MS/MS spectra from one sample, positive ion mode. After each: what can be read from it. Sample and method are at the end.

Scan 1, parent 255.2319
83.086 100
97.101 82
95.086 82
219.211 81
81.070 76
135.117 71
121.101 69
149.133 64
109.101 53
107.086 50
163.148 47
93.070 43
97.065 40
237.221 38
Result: The ion is C16H31O2+. Class: Fatty Acyls. Retention 533 s.
Peaks:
237.221 C16H29O+ (loss of H2O)
219.211 C16H27+ (loss of 2 H2O)
109.101 C8H13+
107.086 C8H11+
97.101 C7H13+
97.065 C6H9O+
95.086 C7H11+
93.070 C7H9+
83.086 C6H11+
81.070 C6H9+

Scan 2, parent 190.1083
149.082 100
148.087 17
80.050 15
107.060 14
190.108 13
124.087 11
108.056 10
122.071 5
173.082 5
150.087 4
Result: The ion is C9H12N5+. Retention 533 s.
Peaks:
190.108 precursor
173.082 C9H9N4+ (loss of NH3)
149.082 C7H9N4+ (loss of C2H3N)
148.087 C8H10N3+ (loss of CH2N2)
124.087 C6H10N3+ (loss of C3H2N2)
122.071 C6H8N3+ (loss of C3H4N2)
108.056 C5H6N3+ (loss of C4H6N2)
107.060 C6H7N2+ (loss of C3H5N3)
80.050 C5H6N+

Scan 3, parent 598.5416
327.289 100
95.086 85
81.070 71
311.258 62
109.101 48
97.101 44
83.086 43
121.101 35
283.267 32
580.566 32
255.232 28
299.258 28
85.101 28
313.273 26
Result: Level 3: DG 16:1_17:0 | C36H68O5 | [M+NH4]+. Retention 533 s.
Peaks:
327.289 C20H39O3+
313.273 C19H37O3+
311.258 C19H35O3+
299.258 C18H35O3+
255.232 C16H31O2+
109.101 C8H13+
97.101 C7H13+
95.086 C7H11+
85.101 C6H13+
83.086 C6H11+
81.070 C6H9+

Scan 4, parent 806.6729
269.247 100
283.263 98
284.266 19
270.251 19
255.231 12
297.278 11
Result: No annotation. Retention 534 s.

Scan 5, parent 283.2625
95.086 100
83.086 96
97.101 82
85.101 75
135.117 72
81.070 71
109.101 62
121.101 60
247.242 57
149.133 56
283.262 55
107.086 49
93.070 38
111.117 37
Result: The ion is C18H35O2+. Retention 534 s.
Peaks:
283.262 precursor
247.242 C18H31+ (loss of 2 H2O)
149.133 C11H17+
111.117 C8H15+
109.101 C8H13+
107.086 C8H11+
97.101 C7H13+
95.086 C7H11+
93.070 C7H9+
85.101 C6H13+
83.086 C6H11+
81.070 C6H9+

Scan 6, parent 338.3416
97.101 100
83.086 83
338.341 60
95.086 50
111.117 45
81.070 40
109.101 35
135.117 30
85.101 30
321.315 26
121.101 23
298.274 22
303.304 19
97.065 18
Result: The ion is C22H44NO+. Class: Fatty Acyls. Retention 535 s.
Peaks:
338.341 precursor
321.315 C22H41O+ (loss of NH3)
303.304 C22H39+ (loss of H2O + NH3)
111.117 C8H15+
109.101 C8H13+
97.101 C7H13+
97.065 C6H9O+
95.086 C7H11+
85.101 C6H13+
83.086 C6H11+
81.070 C6H9+

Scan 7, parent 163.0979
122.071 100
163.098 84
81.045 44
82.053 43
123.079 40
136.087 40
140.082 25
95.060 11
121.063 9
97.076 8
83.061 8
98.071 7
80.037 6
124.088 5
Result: The ion is C8H11N4+. Retention 536 s.
Peaks:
163.098 precursor
136.087 C7H10N3+ (loss of HCN)
123.079 C6H9N3+•
122.071 C6H8N3+ (loss of C2H3N)
98.071 C4H8N3+ (loss of C4H3N)
97.076 C5H9N2+ (loss of C3H2N2)
95.060 C5H7N2+ (loss of C3H4N2)
83.061 C4H7N2+ (loss of C4H4N2)
81.045 C4H5N2+ (loss of C4H6N2)

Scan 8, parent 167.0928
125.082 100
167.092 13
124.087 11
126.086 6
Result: Likely formula C7H10N4O ([M+H]+, ion C7H11N4O+). Retention 537 s.
Possible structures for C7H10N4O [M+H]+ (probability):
CC(=O)Nc1nc(C)nc(C)n1 (in silico): 0.06
CC(=O)Nc1nnc(C)c(C)n1 (in silico): 0.05
N-[6-(methylamino)pyrimidin-4-yl]acetamide, CNc1cc(NC(C)=O)ncn1: 0.04
other: 0.85
Peaks:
167.092 precursor
125.082 C5H9N4+ (loss of C2H2O)
124.087 C6H10N3+ (loss of HNCO)

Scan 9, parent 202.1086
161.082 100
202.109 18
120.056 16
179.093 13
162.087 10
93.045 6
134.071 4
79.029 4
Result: The ion is C10H12N5+. Retention 538 s.
Peaks:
202.109 precursor
161.082 C8H9N4+ (loss of C2H3N)
134.071 C7H8N3+ (loss of C3H4N2)
120.056 C6H6N3+ (loss of C4H6N2)
93.045 C5H5N2+
79.029 C4H3N2+

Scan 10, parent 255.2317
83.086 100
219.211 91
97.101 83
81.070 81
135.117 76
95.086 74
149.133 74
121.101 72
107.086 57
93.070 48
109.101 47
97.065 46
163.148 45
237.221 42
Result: The ion is C16H31O2+. Retention 539 s.
Peaks:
237.221 C16H29O+ (loss of H2O)
219.211 C16H27+ (loss of 2 H2O)
109.101 C8H13+
107.086 C8H11+
97.101 C7H13+
97.065 C6H9O+
95.086 C7H11+
93.070 C7H9+
83.086 C6H11+
81.070 C6H9+

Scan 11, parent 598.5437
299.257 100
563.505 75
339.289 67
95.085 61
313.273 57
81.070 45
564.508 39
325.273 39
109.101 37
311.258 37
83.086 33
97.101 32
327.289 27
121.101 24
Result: [M+NH4]+ of DG 33:1, C36H68O5 (rule-based lipid annotation). Retention 540 s.
Peaks:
563.505 C36H67O4+ (loss of H2O + NH3)
339.289 C21H39O3+
327.289 C20H39O3+
325.273 C20H37O3+
313.273 C19H37O3+
311.258 C19H35O3+
299.257 C18H35O3+
109.101 C8H13+
97.101 C7H13+
95.085 C7H11+
83.086 C6H11+
81.070 C6H9+

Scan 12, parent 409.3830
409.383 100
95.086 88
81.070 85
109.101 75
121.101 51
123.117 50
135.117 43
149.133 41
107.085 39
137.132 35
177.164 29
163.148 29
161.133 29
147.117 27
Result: The ion is C30H49+. Retention 541 s.
Peaks:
409.383 precursor
177.164 C13H21+
163.148 C12H19+
161.133 C12H17+
149.133 C11H17+
147.117 C11H15+
137.132 C10H17+
109.101 C8H13+
107.085 C8H11+
95.086 C7H11+
81.070 C6H9+

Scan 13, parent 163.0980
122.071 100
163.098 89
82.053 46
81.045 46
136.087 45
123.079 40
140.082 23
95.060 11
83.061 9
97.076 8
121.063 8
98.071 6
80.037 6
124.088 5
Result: The ion is C8H11N4+. Retention 542 s.
Peaks:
163.098 precursor
136.087 C7H10N3+ (loss of HCN)
123.079 C6H9N3+•
122.071 C6H8N3+ (loss of C2H3N)
98.071 C4H8N3+ (loss of C4H3N)
97.076 C5H9N2+ (loss of C3H2N2)
95.060 C5H7N2+ (loss of C3H4N2)
83.061 C4H7N2+ (loss of C4H4N2)
81.045 C4H5N2+ (loss of C4H6N2)

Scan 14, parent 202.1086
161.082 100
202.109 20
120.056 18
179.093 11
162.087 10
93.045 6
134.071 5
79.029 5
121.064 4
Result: The ion is C10H12N5+. Retention 544 s.
Peaks:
202.109 precursor
161.082 C8H9N4+ (loss of C2H3N)
134.071 C7H8N3+ (loss of C3H4N2)
120.056 C6H6N3+ (loss of C4H6N2)
93.045 C5H5N2+
79.029 C4H3N2+

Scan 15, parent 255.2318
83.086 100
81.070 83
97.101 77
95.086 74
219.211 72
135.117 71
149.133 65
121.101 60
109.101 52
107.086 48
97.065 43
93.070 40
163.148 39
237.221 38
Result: The ion is C16H31O2+. Retention 544 s.
Peaks:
237.221 C16H29O+ (loss of H2O)
219.211 C16H27+ (loss of 2 H2O)
109.101 C8H13+
107.086 C8H11+
97.101 C7H13+
97.065 C6H9O+
95.086 C7H11+
93.070 C7H9+
83.086 C6H11+
81.070 C6H9+

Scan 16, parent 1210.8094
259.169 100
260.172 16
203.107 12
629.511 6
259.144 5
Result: No annotation. Retention 545 s.

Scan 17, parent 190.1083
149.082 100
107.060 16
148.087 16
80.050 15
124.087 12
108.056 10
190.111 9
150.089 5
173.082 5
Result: The ion is C9H12N5+. Retention 545 s.
Peaks:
173.082 C9H9N4+ (loss of NH3)
149.082 C7H9N4+ (loss of C2H3N)
148.087 C8H10N3+ (loss of CH2N2)
124.087 C6H10N3+ (loss of C3H2N2)
108.056 C5H6N3+ (loss of C4H6N2)
107.060 C6H7N2+ (loss of C3H5N3)
80.050 C5H6N+

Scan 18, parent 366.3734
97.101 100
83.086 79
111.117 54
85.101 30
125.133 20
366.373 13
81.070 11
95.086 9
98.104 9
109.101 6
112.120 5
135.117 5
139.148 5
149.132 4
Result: The ion is C24H48NO+. Retention 546 s.
Peaks:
366.373 precursor
149.132 C11H17+
139.148 C10H19+
125.133 C9H17+
111.117 C8H15+
109.101 C8H13+
97.101 C7H13+
95.086 C7H11+
85.101 C6H13+
83.086 C6H11+
81.070 C6H9+

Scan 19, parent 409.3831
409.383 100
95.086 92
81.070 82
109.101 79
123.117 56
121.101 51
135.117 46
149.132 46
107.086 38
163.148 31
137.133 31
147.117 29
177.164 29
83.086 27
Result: The ion is C30H49+. Retention 547 s.
Peaks:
409.383 precursor
177.164 C13H21+
163.148 C12H19+
149.132 C11H17+
147.117 C11H15+
137.133 C10H17+
109.101 C8H13+
107.086 C8H11+
95.086 C7H11+
83.086 C6H11+
81.070 C6H9+

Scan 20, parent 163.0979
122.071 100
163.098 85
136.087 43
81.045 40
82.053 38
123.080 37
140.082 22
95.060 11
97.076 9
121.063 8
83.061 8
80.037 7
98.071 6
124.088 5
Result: The ion is C8H11N4+. Retention 548 s.
Peaks:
163.098 precursor
136.087 C7H10N3+ (loss of HCN)
123.080 C6H9N3+•
122.071 C6H8N3+ (loss of C2H3N)
98.071 C4H8N3+ (loss of C4H3N)
97.076 C5H9N2+ (loss of C3H2N2)
95.060 C5H7N2+ (loss of C3H4N2)
83.061 C4H7N2+ (loss of C4H4N2)
81.045 C4H5N2+ (loss of C4H6N2)

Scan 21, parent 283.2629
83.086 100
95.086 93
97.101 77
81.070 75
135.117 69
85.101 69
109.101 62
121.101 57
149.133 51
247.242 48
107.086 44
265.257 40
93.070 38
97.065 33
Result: The ion is C18H35O2+. Retention 548 s.
Peaks:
247.242 C18H31+ (loss of 2 H2O)
149.133 C11H17+
109.101 C8H13+
107.086 C8H11+
97.101 C7H13+
97.065 C6H9O+
95.086 C7H11+
93.070 C7H9+
85.101 C6H13+
83.086 C6H11+
81.070 C6H9+

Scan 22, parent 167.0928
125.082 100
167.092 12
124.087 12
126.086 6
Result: Likely formula C7H10N4O ([M+H]+, ion C7H11N4O+). Class: Organonitrogen compounds. Retention 550 s.
Possible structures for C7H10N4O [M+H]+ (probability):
CC(=O)Nc1nc(C)nc(C)n1 (in silico): 0.06
CC(=O)Nc1nnc(C)c(C)n1 (in silico): 0.05
N-[6-(methylamino)pyrimidin-4-yl]acetamide, CNc1cc(NC(C)=O)ncn1: 0.04
other: 0.85
Peaks:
167.092 precursor
125.082 C5H9N4+ (loss of C2H2O)
124.087 C6H10N3+ (loss of HNCO)

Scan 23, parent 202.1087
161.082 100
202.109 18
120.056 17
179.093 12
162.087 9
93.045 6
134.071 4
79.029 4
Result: The ion is C10H12N5+. Retention 550 s.
Peaks:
202.109 precursor
161.082 C8H9N4+ (loss of C2H3N)
134.071 C7H8N3+ (loss of C3H4N2)
120.056 C6H6N3+ (loss of C4H6N2)
93.045 C5H5N2+
79.029 C4H3N2+

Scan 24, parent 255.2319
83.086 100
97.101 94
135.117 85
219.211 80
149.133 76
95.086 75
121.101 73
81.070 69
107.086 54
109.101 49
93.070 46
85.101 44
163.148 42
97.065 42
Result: The ion is C16H31O2+. Retention 551 s.
Peaks:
219.211 C16H27+ (loss of 2 H2O)
109.101 C8H13+
107.086 C8H11+
97.101 C7H13+
97.065 C6H9O+
95.086 C7H11+
93.070 C7H9+
85.101 C6H13+
83.086 C6H11+
81.070 C6H9+

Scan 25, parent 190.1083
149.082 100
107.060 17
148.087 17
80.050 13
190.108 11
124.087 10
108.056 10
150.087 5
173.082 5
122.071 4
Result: The ion is C9H12N5+. Retention 551 s.
Peaks:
190.108 precursor
173.082 C9H9N4+ (loss of NH3)
149.082 C7H9N4+ (loss of C2H3N)
148.087 C8H10N3+ (loss of CH2N2)
124.087 C6H10N3+ (loss of C3H2N2)
122.071 C6H8N3+ (loss of C3H4N2)
108.056 C5H6N3+ (loss of C4H6N2)
107.060 C6H7N2+ (loss of C3H5N3)
80.050 C5H6N+

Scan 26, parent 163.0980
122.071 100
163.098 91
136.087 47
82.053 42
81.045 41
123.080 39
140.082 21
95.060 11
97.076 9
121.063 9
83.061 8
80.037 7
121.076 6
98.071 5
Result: The ion is C8H11N4+. Retention 554 s.
Peaks:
163.098 precursor
136.087 C7H10N3+ (loss of HCN)
123.080 C6H9N3+•
122.071 C6H8N3+ (loss of C2H3N)
121.076 C7H9N2+ (loss of CH2N2)
98.071 C4H8N3+ (loss of C4H3N)
97.076 C5H9N2+ (loss of C3H2N2)
95.060 C5H7N2+ (loss of C3H4N2)
83.061 C4H7N2+ (loss of C4H4N2)
81.045 C4H5N2+ (loss of C4H6N2)

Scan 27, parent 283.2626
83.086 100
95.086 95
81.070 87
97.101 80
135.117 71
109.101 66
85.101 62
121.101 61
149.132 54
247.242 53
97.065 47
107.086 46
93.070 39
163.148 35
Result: Level 3: C18H34O2 | [M+H]+ | FA 18:1 or isomer. Retention 554 s.
Peaks:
247.242 C18H31+ (loss of 2 H2O)
149.132 C11H17+
109.101 C8H13+
107.086 C8H11+
97.101 C7H13+
97.065 C6H9O+
95.086 C7H11+
93.070 C7H9+
85.101 C6H13+
83.086 C6H11+
81.070 C6H9+

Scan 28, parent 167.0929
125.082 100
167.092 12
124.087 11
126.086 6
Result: Likely formula C7H10N4O ([M+H]+, ion C7H11N4O+). Retention 555 s.
Possible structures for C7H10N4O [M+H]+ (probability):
CC(=O)Nc1nc(C)nc(C)n1 (in silico): 0.06
CC(=O)Nc1nnc(C)c(C)n1 (in silico): 0.05
N-[6-(methylamino)pyrimidin-4-yl]acetamide, CNc1cc(NC(C)=O)ncn1: 0.04
other: 0.85
Peaks:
167.092 precursor
125.082 C5H9N4+ (loss of C2H2O)
124.087 C6H10N3+ (loss of HNCO)

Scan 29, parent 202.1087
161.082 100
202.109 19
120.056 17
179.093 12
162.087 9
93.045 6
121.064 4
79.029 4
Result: The ion is C10H12N5+. Retention 556 s.
Peaks:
202.109 precursor
161.082 C8H9N4+ (loss of C2H3N)
120.056 C6H6N3+ (loss of C4H6N2)
93.045 C5H5N2+
79.029 C4H3N2+

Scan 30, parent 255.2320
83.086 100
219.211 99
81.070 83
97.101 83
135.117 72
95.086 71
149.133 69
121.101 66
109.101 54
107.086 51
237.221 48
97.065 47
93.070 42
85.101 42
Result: The ion is C16H31O2+. Retention 556 s.
Peaks:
237.221 C16H29O+ (loss of H2O)
219.211 C16H27+ (loss of 2 H2O)
109.101 C8H13+
107.086 C8H11+
97.101 C7H13+
97.065 C6H9O+
95.086 C7H11+
93.070 C7H9+
85.101 C6H13+
83.086 C6H11+
81.070 C6H9+

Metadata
Organisms in the study include: Homo sapiens, Propionibacterium acnes
MS platform: Q Exactive
Preparation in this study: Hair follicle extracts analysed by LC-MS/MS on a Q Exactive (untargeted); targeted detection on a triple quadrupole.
Title: hair follicles propimycin detection
Tags: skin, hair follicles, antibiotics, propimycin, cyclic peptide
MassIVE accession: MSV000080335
